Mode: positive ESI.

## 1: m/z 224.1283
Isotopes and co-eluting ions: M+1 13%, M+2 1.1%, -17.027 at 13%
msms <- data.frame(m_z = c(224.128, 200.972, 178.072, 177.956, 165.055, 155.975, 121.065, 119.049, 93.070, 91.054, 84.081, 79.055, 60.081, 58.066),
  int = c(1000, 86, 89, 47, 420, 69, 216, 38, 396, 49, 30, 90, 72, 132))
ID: Ion formula C12H18NO3+; adduct and structure open. RT = 3.9 min CE 30.
Peak formulas, by exact mass: 224.128 precursor | 165.055 C9H9O3+ (loss of C3H9N) | 121.065 C8H9O+ | 119.049 C8H7O+ | 93.070 C7H9+ | 91.054 C7H7+ | 84.081 C5H10N+ | 79.055 C6H7+ | 60.081 C3H10N+ | 58.066 C3H8N+

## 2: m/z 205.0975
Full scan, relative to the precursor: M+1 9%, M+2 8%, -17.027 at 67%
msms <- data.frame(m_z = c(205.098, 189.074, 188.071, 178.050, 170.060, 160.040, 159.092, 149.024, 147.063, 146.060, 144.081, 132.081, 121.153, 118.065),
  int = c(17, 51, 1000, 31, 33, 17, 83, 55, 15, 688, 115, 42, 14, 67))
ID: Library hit: Tryptophan; C11H12N2O2; [M+H]+; NC(Cc1c[nH]c2ccccc12)C(=O)O. The isomer O=C(O)CNCc1c[nH]c2ccccc12 fits about as well. RT = 3.9 min CE 30.
Peak formulas, by exact mass: 205.098 precursor | 188.071 C11H10NO2+ (loss of NH3) | 170.060 C11H8NO+ (loss of H2O + NH3) | 159.092 C10H11N2+ (loss of CH2O2) | 146.060 C9H8NO+ (loss of C2H5NO) | 144.081 C10H10N+ (loss of CH3NO2) | 132.081 C9H10N+ (loss of C2H3NO2) | 118.065 C8H8N+ (loss of C3H5NO2)

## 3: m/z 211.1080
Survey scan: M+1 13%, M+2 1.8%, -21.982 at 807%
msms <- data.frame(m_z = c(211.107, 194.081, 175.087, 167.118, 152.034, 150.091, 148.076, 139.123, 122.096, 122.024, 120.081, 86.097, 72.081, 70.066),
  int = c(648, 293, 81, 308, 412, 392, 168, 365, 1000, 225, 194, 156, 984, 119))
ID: Likely formula C10H14N2O3 ([M+H]+, ion C10H15N2O3+). RT = 3.7 min CE 30.
Possible structures for C10H14N2O3 [M+H]+ (probability): NCCCCn1c(C=O)ccc1C(=O)O (in silico): 12% | none of these: 88%
Peak formulas, by exact mass: 211.107 precursor | 194.081 C10H12NO3+ (loss of NH3) | 175.087 C10H11N2O+ (loss of 2 H2O) | 167.118 C9H15N2O+ (loss of CO2) | 152.034 C7H6NO3+ (loss of C3H9N) | 150.091 C9H12NO+ (loss of CH3NO2) | 148.076 C9H10NO+ (loss of CH5NO2) | 139.123 C8H15N2+ (loss of C2O3) | 122.096 C8H12N+ (loss of C2H3NO3) | 122.024 C6H4NO2+ (loss of C4H11NO) | 120.081 C8H10N+ (loss of C2H5NO3) | 86.097 C5H12N+ | 72.081 C4H10N+ | 70.066 C4H8N+

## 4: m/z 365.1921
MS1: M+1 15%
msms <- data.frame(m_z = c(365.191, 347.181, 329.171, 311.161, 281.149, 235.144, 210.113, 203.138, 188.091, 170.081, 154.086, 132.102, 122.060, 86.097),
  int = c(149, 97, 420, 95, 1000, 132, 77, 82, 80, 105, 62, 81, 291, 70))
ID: Likely formula C15H28N2O8 ([M+H]+, ion C15H29N2O8+). Class: Carboxylic acids and derivatives. RT = 3.7 min CE 30.
Peak formulas, by exact mass: 365.191 precursor | 347.181 C15H27N2O7+ (loss of H2O) | 329.171 C15H25N2O6+ (loss of 2 H2O) | 311.161 C15H23N2O5+ (loss of 3 H2O) | 281.149 C14H21N2O4+ (loss of CH8O4) | 235.144 C13H19N2O2+ | 188.091 C8H14NO4+ | 170.081 C8H12NO3+ | 154.086 C8H12NO2+ | 132.102 C6H14NO2+ | 122.060 C7H8NO+ | 86.097 C5H12N+

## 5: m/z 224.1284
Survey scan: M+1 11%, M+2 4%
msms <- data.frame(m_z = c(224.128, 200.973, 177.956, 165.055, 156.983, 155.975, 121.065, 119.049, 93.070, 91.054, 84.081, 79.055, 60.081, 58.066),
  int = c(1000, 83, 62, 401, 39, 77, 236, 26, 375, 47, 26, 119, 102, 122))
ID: Ion formula C12H18NO3+; adduct and structure open. RT = 3.6 min CE 30.
Peak formulas, by exact mass: 224.128 precursor | 165.055 C9H9O3+ (loss of C3H9N) | 121.065 C8H9O+ | 119.049 C8H7O+ | 93.070 C7H9+ | 91.054 C7H7+ | 84.081 C5H10N+ | 79.055 C6H7+ | 60.081 C3H10N+ | 58.066 C3H8N+

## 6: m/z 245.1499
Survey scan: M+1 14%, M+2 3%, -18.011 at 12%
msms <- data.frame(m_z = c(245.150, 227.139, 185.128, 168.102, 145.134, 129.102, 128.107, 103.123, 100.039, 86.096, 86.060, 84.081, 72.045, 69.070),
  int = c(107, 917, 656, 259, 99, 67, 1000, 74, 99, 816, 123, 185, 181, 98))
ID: Likely formula C11H20N2O4 ([M+H]+, ion C11H21N2O4+). Class: Fatty Acyls. RT = 4.1 min CE 30.
Possible structures for C11H20N2O4 [M+H]+ (probability): CC(=O)NCCCCCNC(=O)CCC(=O)O (in silico): 22% | none of these: 78%
Peak formulas, by exact mass: 245.150 precursor | 227.139 C11H19N2O3+ (loss of H2O) | 185.128 C9H17N2O2+ (loss of C2H4O2) | 168.102 C9H14NO2+ (loss of C2H7NO2) | 145.134 C7H17N2O+ | 129.102 C6H13N2O+ | 128.107 C7H14NO+ | 103.123 C5H15N2+ | 100.039 C4H6NO2+ | 86.096 C5H12N+ | 86.060 C4H8NO+ | 84.081 C5H10N+ | 72.045 C3H6NO+ | 69.070 C5H9+

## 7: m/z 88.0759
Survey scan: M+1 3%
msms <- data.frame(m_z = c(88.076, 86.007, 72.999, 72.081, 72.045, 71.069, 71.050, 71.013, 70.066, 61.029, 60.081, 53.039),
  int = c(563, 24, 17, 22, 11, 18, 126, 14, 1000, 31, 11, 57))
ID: Likely formula C4H9NO ([M+H]+, ion C4H10NO+). RT = 4.1 min CE 30.
Possible structures for C4H9NO [M+H]+ (probability): 3-iminobutan-2-ol, CC(=N)C(C)O: 13% | 4-iminobutan-2-ol, CC(O)CC=N: 8% | 4-iminobutan-1-ol, N=CCCCO: 5% | none of these: 74%
Peak formulas, by exact mass: 88.076 precursor | 71.050 C4H7O+ (loss of NH3) | 70.066 C4H8N+ (loss of H2O) | 53.039 C4H5+ (loss of H2O + NH3)

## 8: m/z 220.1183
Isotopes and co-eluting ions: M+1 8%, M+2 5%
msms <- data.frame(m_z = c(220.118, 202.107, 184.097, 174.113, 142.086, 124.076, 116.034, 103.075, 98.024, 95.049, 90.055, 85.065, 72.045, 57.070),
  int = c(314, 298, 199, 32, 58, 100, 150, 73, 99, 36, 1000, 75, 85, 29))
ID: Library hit: pantothenic acid; C9H17NO5; [M+H]+; CC(C)(CO)C(O)C(=O)NCCC(=O)O. RT = 3.5 min CE 30.
Peak formulas, by exact mass: 220.118 precursor | 202.107 C9H16NO4+ (loss of H2O) | 184.097 C9H14NO3+ (loss of 2 H2O) | 174.113 C8H16NO3+ (loss of CH2O2) | 142.086 C7H12NO2+ (loss of C2H6O3) | 124.076 C7H10NO+ (loss of C2H8O4) | 116.034 C4H6NO3+ from *C(=O)NCCC(=O)O | 103.075 C5H11O2+ from *C(O)C(C)(C)CO | 98.024 C4H4NO2+ | 95.049 C6H7O+ | 90.055 C3H8NO2+ | 85.065 C5H9O+ | 72.045 C3H6NO+ | 57.070 C4H9+

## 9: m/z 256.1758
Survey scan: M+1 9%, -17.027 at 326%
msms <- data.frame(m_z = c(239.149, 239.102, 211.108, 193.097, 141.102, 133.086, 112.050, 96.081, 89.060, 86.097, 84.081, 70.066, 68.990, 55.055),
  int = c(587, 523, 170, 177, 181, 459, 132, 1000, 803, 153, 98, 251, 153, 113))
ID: Ion formula C10H26NO6+; adduct and structure open. This ion alone may not settle the call. RT = 4.1 min CE 30.
Peak formulas, by exact mass: 239.149 C10H23O6+ (loss of NH3) | 89.060 C4H9O2+ | 55.055 C4H7+

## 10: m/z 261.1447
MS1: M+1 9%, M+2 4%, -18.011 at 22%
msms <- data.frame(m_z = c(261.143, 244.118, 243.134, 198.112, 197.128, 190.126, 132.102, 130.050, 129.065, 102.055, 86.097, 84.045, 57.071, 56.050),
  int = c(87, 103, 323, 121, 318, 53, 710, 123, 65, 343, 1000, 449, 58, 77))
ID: Tentative: gamma-Glutamylleucine (C11H20N2O5, [M+H]+), CC(C)CC(NC(=O)CCC(N)C(=O)O)C(=O)O, or a close isomer. (Organic acids and derivatives > Carboxylic acids and derivatives). RT = 3.6 min CE 30.
Peak formulas, by exact mass: 261.143 precursor | 244.118 C11H18NO5+ (loss of NH3) | 243.134 C11H19N2O4+ (loss of H2O) | 198.112 C10H16NO3+ (loss of CH5NO2) | 132.102 C6H14NO2+ | 130.050 C5H8NO3+ | 102.055 C4H8NO2+ | 86.097 C5H12N+ | 84.045 C4H6NO+ | 56.050 C3H6N+

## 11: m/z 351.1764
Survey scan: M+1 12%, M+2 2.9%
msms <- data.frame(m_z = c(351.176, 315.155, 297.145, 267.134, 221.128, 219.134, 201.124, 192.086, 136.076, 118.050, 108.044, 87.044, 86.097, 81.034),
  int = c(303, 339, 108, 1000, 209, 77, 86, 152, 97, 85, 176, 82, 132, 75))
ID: Likely formula C14H26N2O8 ([M+H]+, ion C14H27N2O8+). Class: Carboxylic acids and derivatives. RT = 4.0 min CE 30.
Peak formulas, by exact mass: 351.176 precursor | 315.155 C14H23N2O6+ (loss of 2 H2O) | 297.145 C14H21N2O5+ (loss of 3 H2O) | 267.134 C13H19N2O4+ (loss of CH8O4) | 221.128 C12H17N2O2+ | 219.134 C9H19N2O4+ | 201.124 C9H17N2O3+ | 192.086 C7H14NO5+ | 136.076 C8H10NO+ | 118.050 C4H8NO3+ | 108.044 C6H6NO+ | 87.044 C4H7O2+ | 86.097 C5H12N+ | 81.034 C5H5O+

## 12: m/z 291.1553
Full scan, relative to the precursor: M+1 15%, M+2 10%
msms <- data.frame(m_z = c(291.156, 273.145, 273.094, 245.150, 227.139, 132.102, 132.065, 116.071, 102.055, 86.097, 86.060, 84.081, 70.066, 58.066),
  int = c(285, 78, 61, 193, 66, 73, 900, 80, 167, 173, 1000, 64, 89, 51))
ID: Likely formula C12H22N2O6 ([M+H]+, ion C12H23N2O6+). Class: Carboxylic acids and derivatives. RT = 4.1 min CE 30.
Possible structures for C12H22N2O6 [M+H]+ (probability): CCC(C)C(NC(=O)CNC(C(=O)O)C(C)O)C(=O)O (in silico): 7% | CC(C)CC(NC(=O)CNC(C(=O)O)C(C)O)C(=O)O (in silico): 6% | none of these: 87%
Peak formulas, by exact mass: 291.156 precursor | 273.145 C12H21N2O5+ (loss of H2O) | 245.150 C11H21N2O4+ (loss of CH2O2) | 227.139 C11H19N2O3+ (loss of CH2O2 + H2O) | 132.102 C6H14NO2+ | 132.065 C5H10NO3+ | 116.071 C5H10NO2+ | 102.055 C4H8NO2+ | 86.097 C5H12N+ | 86.060 C4H8NO+ | 84.081 C5H10N+ | 70.066 C4H8N+ | 58.066 C3H8N+

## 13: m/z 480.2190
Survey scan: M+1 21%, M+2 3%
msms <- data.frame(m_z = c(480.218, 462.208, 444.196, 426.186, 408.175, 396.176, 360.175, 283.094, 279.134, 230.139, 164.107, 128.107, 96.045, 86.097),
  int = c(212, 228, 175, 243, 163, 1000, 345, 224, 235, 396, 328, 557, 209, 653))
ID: Likely formula C19H33N3O11 ([M+H]+, ion C19H34N3O11+). Class: Carboxylic acids and derivatives. RT = 3.6 min CE 30.
Peak formulas, by exact mass: 480.218 precursor | 462.208 C19H32N3O10+ (loss of H2O) | 444.196 C19H30N3O9+ (loss of 2 H2O) | 426.186 C19H28N3O8+ (loss of 3 H2O) | 408.175 C19H26N3O7+ (loss of H8O4) | 396.176 C18H26N3O7+ (loss of CH8O4) | 360.175 C15H26N3O7+ | 230.139 C11H20NO4+ | 164.107 C10H14NO+ | 128.107 C7H14NO+ | 96.045 C5H6NO+ | 86.097 C5H12N+

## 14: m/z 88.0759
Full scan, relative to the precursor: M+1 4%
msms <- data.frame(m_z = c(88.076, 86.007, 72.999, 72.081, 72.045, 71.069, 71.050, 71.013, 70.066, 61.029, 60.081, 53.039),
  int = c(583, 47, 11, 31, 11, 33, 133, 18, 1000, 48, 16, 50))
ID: Likely formula C4H9NO ([M+H]+, ion C4H10NO+). RT = 3.6 min CE 30.
Possible structures for C4H9NO [M+H]+ (probability): 3-iminobutan-2-ol, CC(=N)C(C)O: 13% | 4-iminobutan-2-ol, CC(O)CC=N: 8% | 4-iminobutan-1-ol, N=CCCCO: 5% | none of these: 74%
Peak formulas, by exact mass: 88.076 precursor | 71.050 C4H7O+ (loss of NH3) | 70.066 C4H8N+ (loss of H2O) | 53.039 C4H5+ (loss of H2O + NH3)

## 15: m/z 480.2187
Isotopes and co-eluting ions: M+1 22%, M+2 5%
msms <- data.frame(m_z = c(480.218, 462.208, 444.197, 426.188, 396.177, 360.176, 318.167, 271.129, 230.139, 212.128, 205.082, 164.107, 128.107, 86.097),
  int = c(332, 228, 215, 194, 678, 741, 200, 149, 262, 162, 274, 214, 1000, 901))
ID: Likely formula C19H33N3O11 ([M+H]+, ion C19H34N3O11+). RT = 4.1 min CE 30.
Peak formulas, by exact mass: 480.218 precursor | 462.208 C19H32N3O10+ (loss of H2O) | 444.197 C19H30N3O9+ (loss of 2 H2O) | 426.188 C19H28N3O8+ (loss of 3 H2O) | 396.177 C18H26N3O7+ (loss of CH8O4) | 360.176 C15H26N3O7+ | 318.167 C13H24N3O6+ | 271.129 C12H19N2O5+ | 230.139 C11H20NO4+ | 212.128 C11H18NO3+ | 205.082 C7H13N2O5+ | 164.107 C10H14NO+ | 128.107 C7H14NO+ | 86.097 C5H12N+

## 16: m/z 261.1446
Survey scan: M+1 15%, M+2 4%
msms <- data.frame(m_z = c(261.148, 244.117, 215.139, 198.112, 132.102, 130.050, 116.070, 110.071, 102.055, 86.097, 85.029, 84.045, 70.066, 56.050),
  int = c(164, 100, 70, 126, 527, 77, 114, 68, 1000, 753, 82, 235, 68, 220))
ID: Likely formula C11H20N2O5 ([M+H]+, ion C11H21N2O5+). Class: Carboxylic acids and derivatives. RT = 4.1 min CE 30.
Peak formulas, by exact mass: 244.117 C11H18NO5+ (loss of NH3) | 215.139 C10H19N2O3+ (loss of CH2O2) | 198.112 C10H16NO3+ (loss of CH5NO2) | 132.102 C6H14NO2+ | 130.050 C5H8NO3+ | 116.070 C5H10NO2+ | 102.055 C4H8NO2+ | 86.097 C5H12N+ | 85.029 C4H5O2+ | 84.045 C4H6NO+ | 70.066 C4H8N+ | 56.050 C3H6N+

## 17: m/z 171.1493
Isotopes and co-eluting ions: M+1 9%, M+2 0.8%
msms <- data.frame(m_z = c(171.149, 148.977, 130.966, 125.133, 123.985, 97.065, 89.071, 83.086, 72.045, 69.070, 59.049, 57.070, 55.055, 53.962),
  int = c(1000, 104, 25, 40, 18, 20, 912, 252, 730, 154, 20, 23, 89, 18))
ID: Likely formula C9H18N2O ([M+H]+, ion C9H19N2O+). RT = 3.8 min CE 30.
Possible structures for C9H18N2O [M+H]+ (probability): 3-Cyclohexyl-1,1-dimethylurea, CN(C)C(=O)NC1CCCCC1: 28% | none of these: 72%
Peak formulas, by exact mass: 171.149 precursor | 89.071 C3H9N2O+ (loss of C6H10) | 83.086 C6H11+ (loss of C3H8N2O) | 72.045 C3H6NO+ (loss of C6H13N) | 69.070 C5H9+ | 55.055 C4H7+

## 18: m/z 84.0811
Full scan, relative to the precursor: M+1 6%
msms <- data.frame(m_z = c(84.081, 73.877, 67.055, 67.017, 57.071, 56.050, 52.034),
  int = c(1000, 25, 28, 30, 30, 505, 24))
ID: Ion formula C5H10N+; adduct and structure open. RT = 4.2 min CE 30.
Possible structures (probability): Prolinol, OCC1CCCN1 as [M+H-H2O]+: 10% | piperidin-3-ol, OC1CCCNC1 as [M+H-H2O]+: 10% | Tetrahydropyridine, C1=CNCCC1 as [M+H]+: 5% | none of these: 75%
Peak formulas, by exact mass: 84.081 precursor | 67.055 C5H7+ (loss of NH3) | 57.071 C4H9+ (loss of HCN) | 56.050 C3H6N+ (loss of C2H4)

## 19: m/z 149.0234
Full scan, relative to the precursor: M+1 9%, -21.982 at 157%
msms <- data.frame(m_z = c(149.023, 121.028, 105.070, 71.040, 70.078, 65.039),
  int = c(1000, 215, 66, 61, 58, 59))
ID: Ion formula C8H5O3+; adduct and structure open. RT = 3.8 min CE 30.
Peak formulas, by exact mass: 149.023 precursor | 121.028 C7H5O2+ (loss of CO) | 65.039 C5H5+ (loss of C3O3)

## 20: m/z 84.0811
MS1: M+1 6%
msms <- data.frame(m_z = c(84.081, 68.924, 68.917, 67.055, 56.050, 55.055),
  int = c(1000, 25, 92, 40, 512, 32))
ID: Ion formula C5H10N+; adduct and structure open. RT = 3.9 min CE 30.
Possible structures (probability): Prolinol, OCC1CCCN1 as [M+H-H2O]+: 10% | piperidin-3-ol, OC1CCCNC1 as [M+H-H2O]+: 10% | Tetrahydropyridine, C1=CNCCC1 as [M+H]+: 5% | none of these: 75%
Peak formulas, by exact mass: 84.081 precursor | 67.055 C5H7+ (loss of NH3) | 56.050 C3H6N+ (loss of C2H4) | 55.055 C4H7+ (loss of CH3N)

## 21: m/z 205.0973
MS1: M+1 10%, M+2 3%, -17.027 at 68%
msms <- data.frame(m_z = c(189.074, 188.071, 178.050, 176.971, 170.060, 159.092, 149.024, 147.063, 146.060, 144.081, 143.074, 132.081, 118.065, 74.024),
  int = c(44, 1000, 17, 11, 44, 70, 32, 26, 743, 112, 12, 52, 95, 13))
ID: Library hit: Tryptophan; C11H12N2O2; [M+H]+; NC(Cc1c[nH]c2ccccc12)C(=O)O. Alternative with the same formula: O=C(O)CNCc1c[nH]c2ccccc12. RT = 3.6 min CE 30.
Peak formulas, by exact mass: 188.071 C11H10NO2+ (loss of NH3) | 170.060 C11H8NO+ (loss of H2O + NH3) | 159.092 C10H11N2+ (loss of CH2O2) | 146.060 C9H8NO+ (loss of C2H5NO) | 144.081 C10H10N+ (loss of CH3NO2) | 132.081 C9H10N+ (loss of C2H3NO2) | 118.065 C8H8N+ (loss of C3H5NO2) | 74.024 C2H4NO2+

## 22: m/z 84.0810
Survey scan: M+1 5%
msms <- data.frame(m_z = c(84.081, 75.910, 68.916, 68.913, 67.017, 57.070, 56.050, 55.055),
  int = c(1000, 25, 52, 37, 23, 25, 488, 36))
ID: Ion formula C5H10N+; adduct and structure open. RT = 3.6 min CE 30.
Possible structures (probability): Prolinol, OCC1CCCN1 as [M+H-H2O]+: 20% | piperidin-3-ol, OC1CCCNC1 as [M+H-H2O]+: 10% | Tetrahydropyridine, C1=CNCCC1 as [M+H]+: 5% | none of these: 65%
Peak formulas, by exact mass: 84.081 precursor | 57.070 C4H9+ (loss of HCN) | 56.050 C3H6N+ (loss of C2H4) | 55.055 C4H7+ (loss of CH3N)

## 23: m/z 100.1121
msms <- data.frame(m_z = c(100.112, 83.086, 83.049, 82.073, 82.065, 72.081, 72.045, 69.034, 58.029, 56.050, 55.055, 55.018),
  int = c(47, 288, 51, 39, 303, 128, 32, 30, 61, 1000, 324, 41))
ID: Likely formula C6H13N ([M+H]+, ion C6H14N+). RT = 4.1 min CE 30.
Possible structures for C6H13N [M+H]+ (probability): Cyclohexylamine, NC1CCCCC1: 20% | 4-Methylpiperidine, CC1CCNCC1: 8% | Hexamethyleneimine, C1CCCNCC1: 3% | none of these: 69%
Peak formulas, by exact mass: 100.112 precursor | 83.086 C6H11+ (loss of NH3) | 72.081 C4H10N+ (loss of C2H4) | 56.050 C3H6N+ (loss of C3H8) | 55.055 C4H7+ (loss of C2H7N)

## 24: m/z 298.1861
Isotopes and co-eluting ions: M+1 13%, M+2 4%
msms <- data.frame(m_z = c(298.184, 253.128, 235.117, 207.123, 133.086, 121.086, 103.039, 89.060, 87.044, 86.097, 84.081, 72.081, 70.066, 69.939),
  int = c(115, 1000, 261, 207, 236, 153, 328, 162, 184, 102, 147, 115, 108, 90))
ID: Ion formula C12H28NO7+; adduct and structure open. Class: Carboxylic acids and derivatives. RT = 3.8 min CE 30.
Peak formulas, by exact mass: 298.184 precursor | 253.128 C10H21O7+ (loss of C2H7N) | 235.117 C10H19O6+ (loss of C2H9NO) | 207.123 C9H19O5+ (loss of C3H9NO2) | 121.086 C5H13O3+ | 103.039 C4H7O3+ | 89.060 C4H9O2+ | 87.044 C4H7O2+

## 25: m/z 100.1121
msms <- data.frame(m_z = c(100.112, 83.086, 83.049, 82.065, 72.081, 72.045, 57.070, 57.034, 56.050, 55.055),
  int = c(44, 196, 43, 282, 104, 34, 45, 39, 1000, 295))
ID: Likely formula C6H13N ([M+H]+, ion C6H14N+). RT = 3.5 min CE 30.
Possible structures for C6H13N [M+H]+ (probability): Cyclohexylamine, NC1CCCCC1: 44% | none of these: 56%
Peak formulas, by exact mass: 100.112 precursor | 83.086 C6H11+ (loss of NH3) | 72.081 C4H10N+ (loss of C2H4) | 57.070 C4H9+ (loss of C2H5N) | 56.050 C3H6N+ (loss of C3H8) | 55.055 C4H7+ (loss of C2H7N)

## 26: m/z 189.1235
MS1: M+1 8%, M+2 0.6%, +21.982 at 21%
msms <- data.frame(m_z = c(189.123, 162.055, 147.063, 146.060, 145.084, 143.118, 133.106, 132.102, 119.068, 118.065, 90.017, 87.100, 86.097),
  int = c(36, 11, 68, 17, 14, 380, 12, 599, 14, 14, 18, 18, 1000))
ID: Likely formula C8H16N2O3 ([M+H]+, ion C8H17N2O3+). Class: Carboxylic acids and derivatives. RT = 3.6 min CE 30.
Possible structures for C8H16N2O3 [M+H]+ (probability): Gly-Ile, CCC(C)C(NC(=O)CN)C(=O)O: 15% | Gly-Leu, CC(C)CC(NC(=O)CN)C(=O)O: 12% | none of these: 73%
Peak formulas, by exact mass: 189.123 precursor | 143.118 C7H15N2O+ (loss of CH2O2) | 132.102 C6H14NO2+ (loss of C2H3NO) | 86.097 C5H12N+

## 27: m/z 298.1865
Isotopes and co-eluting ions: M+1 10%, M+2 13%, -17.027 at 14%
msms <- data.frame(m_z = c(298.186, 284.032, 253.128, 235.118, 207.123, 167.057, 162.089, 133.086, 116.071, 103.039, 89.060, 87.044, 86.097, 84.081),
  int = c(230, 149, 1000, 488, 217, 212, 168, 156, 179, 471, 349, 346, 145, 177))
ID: Ion formula C12H28NO7+; adduct and structure open. RT = 4.1 min CE 30.
Peak formulas, by exact mass: 298.186 precursor | 253.128 C10H21O7+ (loss of C2H7N) | 235.118 C10H19O6+ (loss of C2H9NO) | 207.123 C9H19O5+ (loss of C3H9NO2) | 103.039 C4H7O3+ | 89.060 C4H9O2+ | 87.044 C4H7O2+

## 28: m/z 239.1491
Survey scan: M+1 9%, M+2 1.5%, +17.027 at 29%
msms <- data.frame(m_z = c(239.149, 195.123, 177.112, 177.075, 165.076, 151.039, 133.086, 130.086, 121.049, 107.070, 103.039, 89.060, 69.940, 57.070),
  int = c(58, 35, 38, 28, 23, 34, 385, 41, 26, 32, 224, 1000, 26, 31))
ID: Ion formula C10H23O6+; adduct and structure open. Class: Organooxygen compounds. May be an in-source fragment. RT = 3.6 min CE 30.
Peak formulas, by exact mass: 239.149 precursor | 103.039 C4H7O3+ | 89.060 C4H9O2+

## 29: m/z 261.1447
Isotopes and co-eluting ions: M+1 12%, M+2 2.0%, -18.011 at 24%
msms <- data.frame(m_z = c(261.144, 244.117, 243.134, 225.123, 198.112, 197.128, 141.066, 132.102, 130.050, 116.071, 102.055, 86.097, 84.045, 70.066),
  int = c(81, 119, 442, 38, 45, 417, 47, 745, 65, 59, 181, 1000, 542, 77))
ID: Likely formula C11H20N2O5 ([M+H]+, ion C11H21N2O5+). Class: Carboxylic acids and derivatives. RT = 3.8 min CE 30.
Possible structures for C11H20N2O5 [M+H]+ (probability): glutamylisoleucine, CCC(C)C(NC(=O)C(N)CCC(=O)O)C(=O)O: 43% | Glu-Leu, CC(C)CC(NC(=O)C(N)CCC(=O)O)C(=O)O: 3% | gamma-Glu-Ile, CCC(C)C(NC(=O)CCC(N)C(=O)O)C(=O)O: 3% | none of these: 51%
Peak formulas, by exact mass: 261.144 precursor | 244.117 C11H18NO5+ (loss of NH3) | 243.134 C11H19N2O4+ (loss of H2O) | 198.112 C10H16NO3+ (loss of CH5NO2) | 197.128 C10H17N2O2+ (loss of CH2O2 + H2O) | 141.066 C6H9N2O2+ | 132.102 C6H14NO2+ | 130.050 C5H8NO3+ | 116.071 C5H10NO2+ | 102.055 C4H8NO2+ | 86.097 C5H12N+ | 84.045 C4H6NO+ | 70.066 C4H8N+

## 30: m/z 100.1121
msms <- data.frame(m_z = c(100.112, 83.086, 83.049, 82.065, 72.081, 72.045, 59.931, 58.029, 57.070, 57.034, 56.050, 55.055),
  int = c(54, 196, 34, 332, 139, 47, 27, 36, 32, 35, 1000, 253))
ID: Likely formula C6H13N ([M+H]+, ion C6H14N+). RT = 3.8 min CE 30.
Possible structures for C6H13N [M+H]+ (probability): Cyclohexylamine, NC1CCCCC1: 44% | none of these: 56%
Peak formulas, by exact mass: 100.112 precursor | 83.086 C6H11+ (loss of NH3) | 72.081 C4H10N+ (loss of C2H4) | 56.050 C3H6N+ (loss of C3H8) | 55.055 C4H7+ (loss of C2H7N)

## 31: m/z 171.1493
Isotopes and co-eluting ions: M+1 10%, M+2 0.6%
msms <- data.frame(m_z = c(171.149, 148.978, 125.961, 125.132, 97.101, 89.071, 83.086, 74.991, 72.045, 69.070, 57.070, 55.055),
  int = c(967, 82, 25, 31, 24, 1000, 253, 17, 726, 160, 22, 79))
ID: Likely formula C9H18N2O ([M+H]+, ion C9H19N2O+). RT = 4.1 min CE 30.
Possible structures for C9H18N2O [M+H]+ (probability): 3-Cyclohexyl-1,1-dimethylurea, CN(C)C(=O)NC1CCCCC1: 28% | none of these: 72%
Peak formulas, by exact mass: 171.149 precursor | 89.071 C3H9N2O+ (loss of C6H10) | 83.086 C6H11+ (loss of C3H8N2O) | 72.045 C3H6NO+ (loss of C6H13N) | 69.070 C5H9+ | 55.055 C4H7+

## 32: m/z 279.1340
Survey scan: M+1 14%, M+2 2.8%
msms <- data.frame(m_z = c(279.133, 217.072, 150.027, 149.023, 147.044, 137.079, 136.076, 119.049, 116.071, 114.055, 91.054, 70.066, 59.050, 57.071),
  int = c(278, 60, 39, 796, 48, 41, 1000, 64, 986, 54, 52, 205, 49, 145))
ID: tyrosyl-proline, C14H18N2O4, [M+H]+, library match (level 2). SMILES NC(Cc1ccc(O)cc1)C(=O)N1CCCC1C(=O)O. RT = 3.6 min CE 30.
Peak formulas, by exact mass: 279.133 precursor | 149.023 C8H5O3+ | 147.044 C9H7O2+ | 136.076 C8H10NO+ tyrosine immonium | 119.049 C8H7O+ | 116.071 C5H10NO2+ from *N1CCCC1C(=O)O | 114.055 C5H8NO2+ from *N1CCCC1C(=O)O | 91.054 C7H7+ benzyl/tropylium | 70.066 C4H8N+ pyrrolinium (proline/pyrrolidine immonium)

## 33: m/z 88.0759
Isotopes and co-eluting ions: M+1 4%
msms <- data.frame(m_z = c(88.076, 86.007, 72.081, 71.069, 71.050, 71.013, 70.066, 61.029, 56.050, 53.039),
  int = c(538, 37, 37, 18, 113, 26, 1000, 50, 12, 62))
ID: Likely formula C4H9NO ([M+H]+, ion C4H10NO+). RT = 3.9 min CE 30.
Possible structures for C4H9NO [M+H]+ (probability): 3-iminobutan-2-ol, CC(=N)C(C)O: 13% | 4-iminobutan-2-ol, CC(O)CC=N: 8% | 4-iminobutan-1-ol, N=CCCCO: 5% | none of these: 74%
Peak formulas, by exact mass: 88.076 precursor | 71.050 C4H7O+ (loss of NH3) | 70.066 C4H8N+ (loss of H2O) | 53.039 C4H5+ (loss of H2O + NH3)

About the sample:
MS platform: Thermo Scientific Q Exactive Plus
